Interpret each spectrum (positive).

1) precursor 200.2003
109.102 | 3906 <C8H13+ (C4H13NO lost)>; 123.117 | 1357 <C9H15+ (C3H11NO lost)>; 125.096 | 994; 173.123 | 2086; 181.156 | 1920;
200.201 | 10000 <C12H26NO+ (precursor)>
Annotation?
Ion formula C12H26NO+; adduct and structure open. (p = 0.97). Retention time: 285 s.

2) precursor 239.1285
84.090 | 364; 95.087 | 289; 105.034 | 2017 <C7H5O+>; 147.077 | 260; 163.076 | 10000 <C10H11O2+ (C3H8O2 lost)>;
164.081 | 1367
Best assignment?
C13H19O4+; most likely C13H18O4 as [M+H]+. No structure assigned. Class: Benzene and substituted derivatives. (p = 1.00). Retention time: 243 s.
Ranked candidates for C13H18O4 [M+H]+: 1-(2-hydroxypropoxy)propan-2-yl benzoate, CC(O)COCC(C)OC(=O)c1ccccc1: 30%; 3-(3-hydroxypropoxy)propyl benzoate, O=C(OCCCOCCCO)c1ccccc1: 12%; 2-(2-hydroxypropoxy)propyl benzoate, CC(O)COC(C)COC(=O)c1ccccc1: 6%; 1-(1-hydroxypropan-2-yloxy)propan-2-yl benzoate, CC(CO)OCC(C)OC(=O)c1ccccc1: 6%; 2-(1-hydroxypropan-2-yloxy)propyl benzoate, CC(CO)OC(C)COC(=O)c1ccccc1: 3%; other: 43%

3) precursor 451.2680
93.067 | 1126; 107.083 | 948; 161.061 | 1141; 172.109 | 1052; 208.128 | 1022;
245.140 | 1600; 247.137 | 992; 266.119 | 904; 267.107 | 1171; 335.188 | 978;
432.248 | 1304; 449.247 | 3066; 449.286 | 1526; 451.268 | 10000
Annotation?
Not annotated. Retention time: 225 s.

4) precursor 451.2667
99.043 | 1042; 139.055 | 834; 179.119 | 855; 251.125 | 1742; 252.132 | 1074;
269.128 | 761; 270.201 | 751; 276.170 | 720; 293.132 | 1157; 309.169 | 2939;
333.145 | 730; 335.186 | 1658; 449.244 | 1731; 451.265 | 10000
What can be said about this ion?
No annotation. Retention time: 248 s.

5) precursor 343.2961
121.099 | 235; 149.136 | 331; 163.075 | 482 <C10H11O2+>; 175.154 | 304; 183.179 | 291;
199.157 | 287; 240.233 | 10000 <C15H30NO+>; 241.238 | 995; 254.249 | 3757 <C16H32NO+ (C3H7NO2 lost)>; 255.256 | 861;
299.254 | 235; 306.252 | 296; 341.265 | 291; 343.296 | 3938 <C19H39N2O3+ (precursor)>
What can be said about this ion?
Ion formula C19H39N2O3+; adduct and structure open. Class: Carboxylic acids and derivatives. (p = 1.00). Retention time: 291 s.

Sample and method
Species: Homo sapiens
Mass spectrometer: maXis
Preparation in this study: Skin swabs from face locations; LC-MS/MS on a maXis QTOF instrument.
Time: day 14, 24 hours after use
Treatment: Colgate facial cleanser
Material: facial skin swab
Dataset: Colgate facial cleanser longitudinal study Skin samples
